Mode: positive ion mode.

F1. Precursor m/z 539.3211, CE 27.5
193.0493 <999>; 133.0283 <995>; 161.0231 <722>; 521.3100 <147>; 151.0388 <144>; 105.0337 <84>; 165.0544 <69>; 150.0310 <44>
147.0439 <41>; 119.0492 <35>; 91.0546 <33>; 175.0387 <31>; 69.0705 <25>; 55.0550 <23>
Ion formula C29H47O9+; adduct and structure open.
Assigned peaks: 105.0337: C7H5O+ | 133.0283: C8H5O2+ | 147.0439: C9H7O2+ | 151.0388: C8H7O3+ | 161.0231: C9H5O3+ | 165.0544: C9H9O3+ | 193.0493: C10H9O4+ | 521.3100: C29H45O8+ (H2O lost)

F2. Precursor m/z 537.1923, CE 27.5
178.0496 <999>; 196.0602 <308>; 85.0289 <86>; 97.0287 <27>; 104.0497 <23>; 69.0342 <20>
Level 3: related to the [M+NH4]+ ion of Fructofuranosyl 6-O-(4-hydroxybenzoyl)-alpha-D-glucopyranoside, O=C(OCC1OC(OC2(CO)OC(CO)C(O)C2O)C(O)C(O)C1O)c1ccc(O)cc1, with +C2H3NO (+57.0215 Da). That gives C21H29NO14 ([M+NH4]+). The formula is firmer than the structure.
Assigned peaks: 69.0342: C4H5O+ | 85.0289: C4H5O2+ | 97.0287: C5H5O2+ | 178.0496: C9H8NO3+ | 196.0602: C9H10NO4+

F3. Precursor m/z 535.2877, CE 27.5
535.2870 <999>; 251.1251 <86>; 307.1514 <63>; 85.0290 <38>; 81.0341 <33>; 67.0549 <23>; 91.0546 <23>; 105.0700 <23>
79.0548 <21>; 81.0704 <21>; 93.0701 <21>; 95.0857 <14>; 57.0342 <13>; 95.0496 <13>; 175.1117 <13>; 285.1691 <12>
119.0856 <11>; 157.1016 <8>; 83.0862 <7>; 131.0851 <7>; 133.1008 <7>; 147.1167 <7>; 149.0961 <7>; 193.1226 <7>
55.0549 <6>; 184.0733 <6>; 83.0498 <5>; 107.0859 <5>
C27H44NaO9+; most likely C27H44O9 as [M+Na]+. No structure assigned.
Assigned peaks: 55.0549: C4H7+ | 57.0342: C3H5O+ | 67.0549: C5H7+ | 79.0548: C6H7+ | 81.0341: C5H5O+ | 81.0704: C6H9+ | 83.0498: C5H7O+ | 83.0862: C6H11+ | 85.0290: C4H5O2+ | 91.0546: C7H7+ | 93.0701: C7H9+ | 95.0496: C6H7O+ | 95.0857: C7H11+ | 105.0700: C8H9+ | 107.0859: C8H11+ | 119.0856: C9H11+ | 131.0851: C10H11+ | 133.1008: C10H13+ | 147.1167: C11H15+ | 149.0961: C10H13O+ | 157.1016: C12H13+ | 175.1117: C12H15O+ | 193.1226: C12H17O2+ | 251.1251: C12H20NaO4+ | 285.1691: C15H25O5+ | 307.1514: C15H24NaO5+ | 535.2870: C27H44NaO9+ (precursor)

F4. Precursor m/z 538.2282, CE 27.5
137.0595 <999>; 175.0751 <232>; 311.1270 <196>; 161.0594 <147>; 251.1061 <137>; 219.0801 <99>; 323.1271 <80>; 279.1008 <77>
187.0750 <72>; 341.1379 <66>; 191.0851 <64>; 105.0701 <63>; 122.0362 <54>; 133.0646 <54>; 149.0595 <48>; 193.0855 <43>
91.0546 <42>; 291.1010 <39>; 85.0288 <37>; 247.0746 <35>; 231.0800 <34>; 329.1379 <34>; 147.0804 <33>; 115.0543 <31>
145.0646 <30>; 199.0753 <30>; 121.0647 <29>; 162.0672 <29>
Tentative: Dehydrodiconiferyl alcohol 4-O-beta-D-glucopyranoside (C26H32O11, [M+NH4]+), COc1cc(C2Oc3c(OC)cc(C=CCO)cc3C2CO)ccc1OC1OC(CO)C(O)C(O)C1O, or a close isomer. Belongs to Phenylpropanoids and polyketides > 2-arylbenzofuran flavonoids.
Assigned peaks: 85.0288: C4H5O2+ | 133.0646: C9H9O+ | 137.0595: C8H9O2+ | 147.0804: C10H11O+ | 149.0595: C9H9O2+ | 161.0594: C10H9O2+ | 175.0751: C11H11O2+ | 187.0750: C12H11O2+ | 191.0851: C15H11+ | 193.0855: C11H13O3+ | 199.0753: C13H11O2+ | 219.0801: C16H11O+ | 231.0800: C17H11O+ | 247.0746: C17H11O2+ | 251.1061: C17H15O2+ | 279.1008: C18H15O3+ | 291.1010: C19H15O3+ | 311.1270: C19H19O4+ | 329.1379: C19H21O5+ | 341.1379: C20H21O5+

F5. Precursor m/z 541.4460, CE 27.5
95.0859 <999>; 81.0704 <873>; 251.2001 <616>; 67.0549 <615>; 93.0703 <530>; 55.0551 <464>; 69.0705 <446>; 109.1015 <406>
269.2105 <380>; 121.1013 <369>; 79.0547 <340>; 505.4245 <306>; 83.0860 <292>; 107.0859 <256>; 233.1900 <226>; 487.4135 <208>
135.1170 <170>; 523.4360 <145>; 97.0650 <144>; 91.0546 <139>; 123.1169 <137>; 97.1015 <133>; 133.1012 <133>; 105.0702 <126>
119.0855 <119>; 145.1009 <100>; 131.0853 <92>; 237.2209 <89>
C32H61O6+; most likely C32H60O6 as [M+H]+. No structure assigned.
Assigned peaks: 55.0551: C4H7+ | 67.0549: C5H7+ | 69.0705: C5H9+ | 79.0547: C6H7+ | 81.0704: C6H9+ | 83.0860: C6H11+ | 91.0546: C7H7+ | 93.0703: C7H9+ | 95.0859: C7H11+ | 97.0650: C6H9O+ | 97.1015: C7H13+ | 105.0702: C8H9+ | 107.0859: C8H11+ | 109.1015: C8H13+ | 119.0855: C9H11+ | 121.1013: C9H13+ | 123.1169: C9H15+ | 131.0853: C10H11+ | 133.1012: C10H13+ | 135.1170: C10H15+ | 145.1009: C11H13+ | 233.1900: C16H25O+ | 237.2209: C16H29O+ | 251.2001: C16H27O2+ | 269.2105: C16H29O3+ | 487.4135: C32H55O3+ (3 H2O lost) | 505.4245: C32H57O4+ (2 H2O lost) | 523.4360: C32H59O5+ (H2O lost)

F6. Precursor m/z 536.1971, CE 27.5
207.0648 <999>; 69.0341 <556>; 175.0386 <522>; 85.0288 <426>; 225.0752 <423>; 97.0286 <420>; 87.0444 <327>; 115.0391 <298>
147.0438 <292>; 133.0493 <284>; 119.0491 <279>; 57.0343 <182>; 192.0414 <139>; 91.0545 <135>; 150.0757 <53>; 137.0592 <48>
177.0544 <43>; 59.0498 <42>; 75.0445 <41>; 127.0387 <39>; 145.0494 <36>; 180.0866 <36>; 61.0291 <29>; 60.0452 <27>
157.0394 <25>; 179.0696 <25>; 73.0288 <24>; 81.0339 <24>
C22H34NO14+; most likely C22H30O14 as [M+NH4]+. No structure assigned. Likely class: Organooxygen compounds.
Candidates for C22H30O14 [M+NH4]+, with the chance of each: COc1cc(C=CC(=O)O)cc(OC)c1OC1OC(CO)C(O)C(O)C1OC1OCC(O)(CO)C1O (in silico), p=0.13 | COc1cc(C=CC(=O)O)cc(OC)c1OC1OC(COC2OCC(O)(CO)C2O)C(O)C(O)C1O (in silico), p=0.09 | other, p=0.78
Assigned peaks: 57.0343: C3H5O+ | 59.0498: C3H7O+ | 69.0341: C4H5O+ | 75.0445: C3H7O2+ | 85.0288: C4H5O2+ | 87.0444: C4H7O2+ | 91.0545: C7H7+ | 97.0286: C5H5O2+ | 115.0391: C5H7O3+ | 119.0491: C8H7O+ | 133.0493: C5H9O4+ | 137.0592: C8H9O2+ | 147.0438: C9H7O2+ | 150.0757: C5H12NO4+ | 175.0386: C10H7O3+ | 177.0544: C10H9O3+ | 192.0414: C10H8O4+• | 207.0648: C11H11O4+ | 225.0752: C11H13O5+

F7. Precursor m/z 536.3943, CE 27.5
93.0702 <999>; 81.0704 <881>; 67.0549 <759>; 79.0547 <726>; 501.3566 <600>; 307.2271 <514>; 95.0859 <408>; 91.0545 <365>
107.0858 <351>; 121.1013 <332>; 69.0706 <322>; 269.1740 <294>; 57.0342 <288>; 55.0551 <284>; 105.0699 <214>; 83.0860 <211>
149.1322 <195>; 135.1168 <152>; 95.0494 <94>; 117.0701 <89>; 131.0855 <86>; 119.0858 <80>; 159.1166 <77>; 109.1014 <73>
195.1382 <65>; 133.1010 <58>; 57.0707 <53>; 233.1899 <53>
Ion formula C31H54NO6+; adduct and structure open.
Assigned peaks: 55.0551: C4H7+ | 57.0342: C3H5O+ | 57.0707: C4H9+ | 67.0549: C5H7+ | 69.0706: C5H9+ | 79.0547: C6H7+ | 81.0704: C6H9+ | 83.0860: C6H11+ | 91.0545: C7H7+ | 93.0702: C7H9+ | 95.0494: C6H7O+ | 95.0859: C7H11+ | 105.0699: C8H9+ | 107.0858: C8H11+ | 109.1014: C8H13+ | 117.0701: C9H9+ | 119.0858: C9H11+ | 121.1013: C9H13+ | 131.0855: C10H11+ | 133.1010: C10H13+ | 135.1168: C10H15+ | 149.1322: C11H17+ | 159.1166: C12H15+ | 195.1382: C12H19O2+ | 233.1899: C16H25O+ | 269.1740: C15H25O4+ | 307.2271: C19H31O3+ | 501.3566: C31H49O5+ (H2O + NH3 lost)

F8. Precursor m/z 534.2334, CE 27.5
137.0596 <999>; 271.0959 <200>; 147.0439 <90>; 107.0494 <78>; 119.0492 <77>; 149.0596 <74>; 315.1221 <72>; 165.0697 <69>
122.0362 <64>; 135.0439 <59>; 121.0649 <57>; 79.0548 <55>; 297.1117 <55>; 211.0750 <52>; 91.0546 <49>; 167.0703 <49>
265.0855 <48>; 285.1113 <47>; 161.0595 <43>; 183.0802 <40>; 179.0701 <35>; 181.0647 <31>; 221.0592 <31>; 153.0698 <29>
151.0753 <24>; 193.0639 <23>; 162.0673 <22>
C27H36NO10+; most likely C27H32O10 as [M+NH4]+. No structure assigned. Likely class: Dibenzylbutane lignans.
Candidates for C27H32O10 [M+NH4]+, with the chance of each: COc1cc(C(O)C(CO)Oc2ccc(C(O)C(CO)c3ccc(O)c(OC)c3)cc2OC)ccc1O, p=0.44 | COc1cc(C(O)C(CO)Oc2ccc(C(O)C(CO)Oc3ccccc3OC)cc2OC)ccc1O, p=0.06 | other, p=0.50
Assigned peaks: 79.0548: C6H7+ | 91.0546: C7H7+ | 107.0494: C7H7O+ | 119.0492: C8H7O+ | 121.0649: C8H9O+ | 135.0439: C8H7O2+ | 137.0596: C8H9O2+ | 147.0439: C9H7O2+ | 149.0596: C9H9O2+ | 161.0595: C10H9O2+ | 165.0697: C13H9+ | 167.0703: C9H11O3+ | 183.0802: C13H11O+ | 211.0750: C14H11O2+ | 265.0855: C17H13O3+ | 271.0959: C16H15O4+ | 285.1113: C17H17O4+ | 297.1117: C18H17O4+ | 315.1221: C18H19O5+

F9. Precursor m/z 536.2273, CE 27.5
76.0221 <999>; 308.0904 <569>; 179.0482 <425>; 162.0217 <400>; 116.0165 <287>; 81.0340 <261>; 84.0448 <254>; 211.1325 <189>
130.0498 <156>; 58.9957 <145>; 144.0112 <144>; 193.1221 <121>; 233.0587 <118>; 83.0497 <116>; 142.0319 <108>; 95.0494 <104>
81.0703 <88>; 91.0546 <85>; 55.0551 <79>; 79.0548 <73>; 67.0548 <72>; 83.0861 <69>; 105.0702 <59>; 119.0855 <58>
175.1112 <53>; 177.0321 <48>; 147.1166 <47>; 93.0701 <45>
C22H38N3O10S+; most likely C22H37N3O10S as [M+H]+. No structure assigned. Likely class: Carboxylic acids and derivatives.
Assigned peaks: 55.0551: C4H7+ | 58.9957: C2H3S+ | 67.0548: C5H7+ | 76.0221: C2H6NS+ | 79.0548: C6H7+ | 81.0340: C5H5O+ | 81.0703: C6H9+ | 83.0497: C5H7O+ | 83.0861: C6H11+ | 84.0448: C4H6NO+ | 91.0546: C7H7+ | 93.0701: C7H9+ | 95.0494: C6H7O+ | 105.0702: C8H9+ | 116.0165: C4H6NOS+ | 119.0855: C9H11+ | 130.0498: C5H8NO3+ | 142.0319: C6H8NOS+ | 144.0112: C5H6NO2S+ | 147.1166: C11H15+ | 162.0217: C5H8NO3S+ | 175.1112: C12H15O+ | 179.0482: C5H11N2O3S+ | 193.1221: C12H17O2+ | 211.1325: C12H19O3+ | 233.0587: C8H13N2O4S+ | 308.0904: C10H18N3O6S+

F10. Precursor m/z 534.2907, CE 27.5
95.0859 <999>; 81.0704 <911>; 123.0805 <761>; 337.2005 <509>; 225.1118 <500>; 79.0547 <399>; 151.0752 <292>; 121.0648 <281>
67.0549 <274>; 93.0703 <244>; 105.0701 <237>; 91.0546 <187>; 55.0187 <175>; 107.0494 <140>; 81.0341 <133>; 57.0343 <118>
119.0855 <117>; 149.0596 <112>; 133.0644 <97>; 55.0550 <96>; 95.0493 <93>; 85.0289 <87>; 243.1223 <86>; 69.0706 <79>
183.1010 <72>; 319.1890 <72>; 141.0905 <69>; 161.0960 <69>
C25H44NO11+; most likely C25H40O11 as [M+NH4]+. No structure assigned.
Assigned peaks: 55.0187: C3H3O+ | 55.0550: C4H7+ | 57.0343: C3H5O+ | 67.0549: C5H7+ | 69.0706: C5H9+ | 79.0547: C6H7+ | 81.0341: C5H5O+ | 81.0704: C6H9+ | 85.0289: C4H5O2+ | 91.0546: C7H7+ | 93.0703: C7H9+ | 95.0493: C6H7O+ | 95.0859: C7H11+ | 105.0701: C8H9+ | 107.0494: C7H7O+ | 119.0855: C9H11+ | 121.0648: C8H9O+ | 123.0805: C8H11O+ | 133.0644: C9H9O+ | 141.0905: C8H13O2+ | 149.0596: C9H9O2+ | 151.0752: C9H11O2+ | 161.0960: C11H13O+ | 183.1010: C10H15O3+ | 225.1118: C12H17O4+ | 243.1223: C12H19O5+ | 337.2005: C19H29O5+

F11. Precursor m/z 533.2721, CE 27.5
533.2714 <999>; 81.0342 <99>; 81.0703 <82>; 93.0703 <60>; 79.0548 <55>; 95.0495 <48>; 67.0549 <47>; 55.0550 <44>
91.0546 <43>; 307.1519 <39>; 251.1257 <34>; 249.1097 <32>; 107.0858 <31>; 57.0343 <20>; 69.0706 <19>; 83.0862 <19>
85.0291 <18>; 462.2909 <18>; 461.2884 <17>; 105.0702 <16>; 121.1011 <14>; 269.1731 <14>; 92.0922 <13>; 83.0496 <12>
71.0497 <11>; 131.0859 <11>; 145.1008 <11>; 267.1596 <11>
C27H42NaO9+; most likely C27H42O9 as [M+Na]+. No structure assigned.
Assigned peaks: 55.0550: C4H7+ | 57.0343: C3H5O+ | 67.0549: C5H7+ | 69.0706: C5H9+ | 71.0497: C4H7O+ | 79.0548: C6H7+ | 81.0342: C5H5O+ | 81.0703: C6H9+ | 83.0496: C5H7O+ | 83.0862: C6H11+ | 85.0291: C4H5O2+ | 91.0546: C7H7+ | 93.0703: C7H9+ | 95.0495: C6H7O+ | 105.0702: C8H9+ | 107.0858: C8H11+ | 121.1011: C9H13+ | 131.0859: C10H11+ | 145.1008: C11H13+ | 249.1097: C12H18NaO4+ | 251.1257: C12H20NaO4+ | 267.1596: C15H23O4+ | 269.1731: C13H26NaO4+ | 307.1519: C15H24NaO5+ | 533.2714: C27H42NaO9+ (precursor)

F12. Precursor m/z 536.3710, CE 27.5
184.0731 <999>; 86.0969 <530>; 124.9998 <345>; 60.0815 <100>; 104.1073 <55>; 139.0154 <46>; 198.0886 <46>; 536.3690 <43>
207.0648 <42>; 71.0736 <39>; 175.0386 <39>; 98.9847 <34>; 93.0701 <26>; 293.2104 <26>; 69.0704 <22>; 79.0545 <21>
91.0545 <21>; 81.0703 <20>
[M+H]+ of LPC 19:1, C27H54NO7P (rule-based lipid annotation).
Assigned peaks: 60.0815: C3H10N+ | 86.0969: C5H12N+ | 104.1073: C5H14NO+ | 124.9998: C2H6O4P+ | 139.0154: C3H8O4P+ | 184.0731: C5H15NO4P+ | 198.0886: C6H17NO4P+ | 207.0648: C11H11O4+ | 536.3690: C27H55NO7P+ (precursor)

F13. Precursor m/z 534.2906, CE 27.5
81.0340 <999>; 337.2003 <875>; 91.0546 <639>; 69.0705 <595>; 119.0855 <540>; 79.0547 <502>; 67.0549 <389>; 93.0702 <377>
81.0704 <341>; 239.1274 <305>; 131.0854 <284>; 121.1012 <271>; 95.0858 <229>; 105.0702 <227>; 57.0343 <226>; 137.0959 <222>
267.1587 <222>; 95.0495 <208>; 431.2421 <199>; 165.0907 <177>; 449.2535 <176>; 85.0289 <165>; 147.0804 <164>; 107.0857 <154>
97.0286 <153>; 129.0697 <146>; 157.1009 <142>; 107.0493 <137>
C25H44NO11+; most likely C25H40O11 as [M+NH4]+. No structure assigned.
Assigned peaks: 57.0343: C3H5O+ | 67.0549: C5H7+ | 69.0705: C5H9+ | 79.0547: C6H7+ | 81.0340: C5H5O+ | 81.0704: C6H9+ | 85.0289: C4H5O2+ | 91.0546: C7H7+ | 93.0702: C7H9+ | 95.0495: C6H7O+ | 95.0858: C7H11+ | 97.0286: C5H5O2+ | 105.0702: C8H9+ | 107.0493: C7H7O+ | 107.0857: C8H11+ | 119.0855: C9H11+ | 121.1012: C9H13+ | 129.0697: C10H9+ | 131.0854: C10H11+ | 137.0959: C9H13O+ | 147.0804: C10H11O+ | 157.1009: C12H13+ | 165.0907: C10H13O2+ | 239.1274: C13H19O4+ | 267.1587: C15H23O4+ | 337.2003: C19H29O5+

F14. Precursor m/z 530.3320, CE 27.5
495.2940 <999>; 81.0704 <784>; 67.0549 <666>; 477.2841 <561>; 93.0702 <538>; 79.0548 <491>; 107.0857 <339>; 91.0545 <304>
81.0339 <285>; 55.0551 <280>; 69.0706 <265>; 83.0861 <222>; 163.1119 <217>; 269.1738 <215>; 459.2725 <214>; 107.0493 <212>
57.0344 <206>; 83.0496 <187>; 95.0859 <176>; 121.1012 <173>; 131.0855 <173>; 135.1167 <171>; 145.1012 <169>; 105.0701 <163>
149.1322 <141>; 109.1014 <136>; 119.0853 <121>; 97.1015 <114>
C27H48NO9+; most likely C27H44O9 as [M+NH4]+. No structure assigned.
Assigned peaks: 55.0551: C4H7+ | 57.0344: C3H5O+ | 67.0549: C5H7+ | 69.0706: C5H9+ | 79.0548: C6H7+ | 81.0339: C5H5O+ | 81.0704: C6H9+ | 83.0496: C5H7O+ | 83.0861: C6H11+ | 91.0545: C7H7+ | 93.0702: C7H9+ | 95.0859: C7H11+ | 97.1015: C7H13+ | 105.0701: C8H9+ | 107.0493: C7H7O+ | 107.0857: C8H11+ | 109.1014: C8H13+ | 119.0853: C9H11+ | 121.1012: C9H13+ | 131.0855: C10H11+ | 135.1167: C10H15+ | 145.1012: C11H13+ | 149.1322: C11H17+ | 163.1119: C11H15O+ | 477.2841: C27H41O7+ (2 H2O + NH3 lost) | 495.2940: C27H43O8+ (H2O + NH3 lost)

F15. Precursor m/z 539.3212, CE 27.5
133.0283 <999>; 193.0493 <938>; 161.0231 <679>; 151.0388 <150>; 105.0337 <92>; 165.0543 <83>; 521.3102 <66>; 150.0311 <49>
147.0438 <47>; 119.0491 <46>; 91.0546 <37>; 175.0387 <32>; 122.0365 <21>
C29H47O9+; most likely C29H46O9 as [M+H]+. No structure assigned.
Assigned peaks: 105.0337: C7H5O+ | 119.0491: C8H7O+ | 133.0283: C8H5O2+ | 147.0438: C9H7O2+ | 151.0388: C8H7O3+ | 161.0231: C9H5O3+ | 165.0543: C9H9O3+ | 193.0493: C10H9O4+ | 521.3102: C29H45O8+ (H2O lost)

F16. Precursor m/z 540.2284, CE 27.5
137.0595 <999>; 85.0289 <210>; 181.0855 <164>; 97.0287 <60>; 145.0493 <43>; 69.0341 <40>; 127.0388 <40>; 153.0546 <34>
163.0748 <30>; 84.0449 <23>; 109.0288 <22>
C22H38NO14+; most likely C22H34O14 as [M+NH4]+. No structure assigned.
Assigned peaks: 69.0341: C4H5O+ | 85.0289: C4H5O2+ | 97.0287: C5H5O2+ | 127.0388: C6H7O3+ | 137.0595: C8H9O2+ | 145.0493: C6H9O4+ | 181.0855: C10H13O3+

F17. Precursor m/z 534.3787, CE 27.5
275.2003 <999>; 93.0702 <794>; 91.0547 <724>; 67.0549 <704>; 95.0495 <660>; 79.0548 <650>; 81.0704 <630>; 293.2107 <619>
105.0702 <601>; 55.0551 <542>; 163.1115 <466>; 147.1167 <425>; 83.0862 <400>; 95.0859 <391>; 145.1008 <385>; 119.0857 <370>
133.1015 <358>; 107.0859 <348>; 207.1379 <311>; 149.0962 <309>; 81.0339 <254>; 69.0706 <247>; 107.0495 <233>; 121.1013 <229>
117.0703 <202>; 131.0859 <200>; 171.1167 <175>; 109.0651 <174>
C31H52NO6+; most likely C31H48O6 as [M+NH4]+. No structure assigned.
Assigned peaks: 55.0551: C4H7+ | 67.0549: C5H7+ | 69.0706: C5H9+ | 79.0548: C6H7+ | 81.0339: C5H5O+ | 81.0704: C6H9+ | 83.0862: C6H11+ | 91.0547: C7H7+ | 93.0702: C7H9+ | 95.0495: C6H7O+ | 95.0859: C7H11+ | 105.0702: C8H9+ | 107.0495: C7H7O+ | 107.0859: C8H11+ | 109.0651: C7H9O+ | 117.0703: C9H9+ | 119.0857: C9H11+ | 121.1013: C9H13+ | 131.0859: C10H11+ | 133.1015: C10H13+ | 145.1008: C11H13+ | 147.1167: C11H15+ | 149.0962: C10H13O+ | 163.1115: C11H15O+ | 171.1167: C13H15+ | 207.1379: C13H19O2+ | 275.2003: C18H27O2+ | 293.2107: C18H29O3+

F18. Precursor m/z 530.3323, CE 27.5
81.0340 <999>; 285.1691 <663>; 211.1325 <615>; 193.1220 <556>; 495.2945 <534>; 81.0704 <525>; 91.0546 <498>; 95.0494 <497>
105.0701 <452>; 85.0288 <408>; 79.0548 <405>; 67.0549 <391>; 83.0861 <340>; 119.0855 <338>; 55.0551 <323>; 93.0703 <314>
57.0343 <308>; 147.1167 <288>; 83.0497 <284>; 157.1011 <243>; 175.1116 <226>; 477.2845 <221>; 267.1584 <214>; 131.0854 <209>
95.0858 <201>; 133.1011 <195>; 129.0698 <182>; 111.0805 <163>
C27H48NO9+; most likely C27H44O9 as [M+NH4]+. No structure assigned.
Assigned peaks: 55.0551: C4H7+ | 57.0343: C3H5O+ | 67.0549: C5H7+ | 79.0548: C6H7+ | 81.0340: C5H5O+ | 81.0704: C6H9+ | 83.0497: C5H7O+ | 83.0861: C6H11+ | 85.0288: C4H5O2+ | 91.0546: C7H7+ | 93.0703: C7H9+ | 95.0494: C6H7O+ | 95.0858: C7H11+ | 105.0701: C8H9+ | 111.0805: C7H11O+ | 119.0855: C9H11+ | 129.0698: C10H9+ | 131.0854: C10H11+ | 133.1011: C10H13+ | 147.1167: C11H15+ | 157.1011: C12H13+ | 175.1116: C12H15O+ | 193.1220: C12H17O2+ | 211.1325: C12H19O3+ | 267.1584: C15H23O4+ | 285.1691: C15H25O5+ | 477.2845: C27H41O7+ (2 H2O + NH3 lost) | 495.2945: C27H43O8+ (H2O + NH3 lost)

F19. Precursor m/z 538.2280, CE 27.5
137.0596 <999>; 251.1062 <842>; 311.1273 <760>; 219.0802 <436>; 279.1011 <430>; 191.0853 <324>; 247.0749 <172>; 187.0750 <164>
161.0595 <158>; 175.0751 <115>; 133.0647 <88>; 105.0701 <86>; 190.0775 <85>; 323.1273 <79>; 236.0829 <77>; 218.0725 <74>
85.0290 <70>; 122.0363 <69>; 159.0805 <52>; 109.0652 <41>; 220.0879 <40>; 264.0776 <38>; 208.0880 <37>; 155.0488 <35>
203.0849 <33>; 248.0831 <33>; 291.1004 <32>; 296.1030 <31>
Tentative: Dehydrodiconiferyl alcohol 4-O-beta-D-glucopyranoside (C26H32O11, [M+NH4]+), COc1cc(C2Oc3c(OC)cc(C=CCO)cc3C2CO)ccc1OC1OC(CO)C(O)C(O)C1O, or a close isomer. Compound class: 2-arylbenzofuran flavonoids.
Assigned peaks: 85.0290: C4H5O2+ | 133.0647: C9H9O+ | 137.0596: C8H9O2+ | 159.0805: C11H11O+ | 161.0595: C10H9O2+ | 175.0751: C11H11O2+ | 187.0750: C12H11O2+ | 191.0853: C15H11+ | 203.0849: C16H11+ | 219.0802: C16H11O+ | 247.0749: C17H11O2+ | 251.1062: C17H15O2+ | 279.1011: C18H15O3+ | 311.1273: C19H19O4+

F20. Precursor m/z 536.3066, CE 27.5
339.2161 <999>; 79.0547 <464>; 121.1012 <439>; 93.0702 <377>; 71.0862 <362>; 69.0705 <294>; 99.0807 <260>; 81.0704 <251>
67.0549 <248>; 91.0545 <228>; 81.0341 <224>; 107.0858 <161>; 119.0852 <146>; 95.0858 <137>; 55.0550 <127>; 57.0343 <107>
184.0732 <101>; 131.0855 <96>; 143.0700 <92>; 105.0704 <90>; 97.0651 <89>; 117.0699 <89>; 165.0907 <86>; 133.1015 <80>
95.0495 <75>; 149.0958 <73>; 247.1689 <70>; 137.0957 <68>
C25H46NO11+; most likely C25H42O11 as [M+NH4]+. No structure assigned.
Assigned peaks: 55.0550: C4H7+ | 57.0343: C3H5O+ | 67.0549: C5H7+ | 69.0705: C5H9+ | 71.0862: C5H11+ | 79.0547: C6H7+ | 81.0341: C5H5O+ | 81.0704: C6H9+ | 91.0545: C7H7+ | 93.0702: C7H9+ | 95.0495: C6H7O+ | 95.0858: C7H11+ | 97.0651: C6H9O+ | 99.0807: C6H11O+ | 105.0704: C8H9+ | 107.0858: C8H11+ | 117.0699: C9H9+ | 119.0852: C9H11+ | 121.1012: C9H13+ | 131.0855: C10H11+ | 133.1015: C10H13+ | 137.0957: C9H13O+ | 143.0700: C7H11O3+ | 149.0958: C10H13O+ | 165.0907: C10H13O2+ | 184.0732: C9H12O4+• | 247.1689: C16H23O2+ | 339.2161: C19H31O5+

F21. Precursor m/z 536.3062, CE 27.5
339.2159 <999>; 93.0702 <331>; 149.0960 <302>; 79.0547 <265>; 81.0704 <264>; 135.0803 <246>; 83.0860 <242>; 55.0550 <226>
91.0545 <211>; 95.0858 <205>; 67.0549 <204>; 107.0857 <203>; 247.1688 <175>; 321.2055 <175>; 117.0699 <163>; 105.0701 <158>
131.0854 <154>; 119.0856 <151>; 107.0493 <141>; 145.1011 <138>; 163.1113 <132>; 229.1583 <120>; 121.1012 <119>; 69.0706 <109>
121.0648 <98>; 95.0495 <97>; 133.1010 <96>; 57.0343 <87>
C25H46NO11+; most likely C25H42O11 as [M+NH4]+. No structure assigned.
Assigned peaks: 55.0550: C4H7+ | 57.0343: C3H5O+ | 67.0549: C5H7+ | 69.0706: C5H9+ | 79.0547: C6H7+ | 81.0704: C6H9+ | 83.0860: C6H11+ | 91.0545: C7H7+ | 93.0702: C7H9+ | 95.0495: C6H7O+ | 95.0858: C7H11+ | 105.0701: C8H9+ | 107.0493: C7H7O+ | 107.0857: C8H11+ | 117.0699: C9H9+ | 119.0856: C9H11+ | 121.0648: C8H9O+ | 121.1012: C9H13+ | 131.0854: C10H11+ | 133.1010: C10H13+ | 135.0803: C9H11O+ | 145.1011: C11H13+ | 149.0960: C10H13O+ | 163.1113: C11H15O+ | 229.1583: C16H21O+ | 247.1688: C16H23O2+ | 339.2159: C19H31O5+

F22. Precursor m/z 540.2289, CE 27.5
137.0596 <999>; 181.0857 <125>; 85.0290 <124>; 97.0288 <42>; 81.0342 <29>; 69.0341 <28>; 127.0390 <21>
C22H38NO14+; most likely C22H34O14 as [M+NH4]+. No structure assigned.
Assigned peaks: 85.0290: C4H5O2+ | 97.0288: C5H5O2+ | 137.0596: C8H9O2+ | 181.0857: C10H13O3+

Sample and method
Organism listed for the study: Cycas revoluta
Acquired on: Q Exactive
Title: Reference metabolome of Cycas revoluta, several tissues, redundant spectra removed
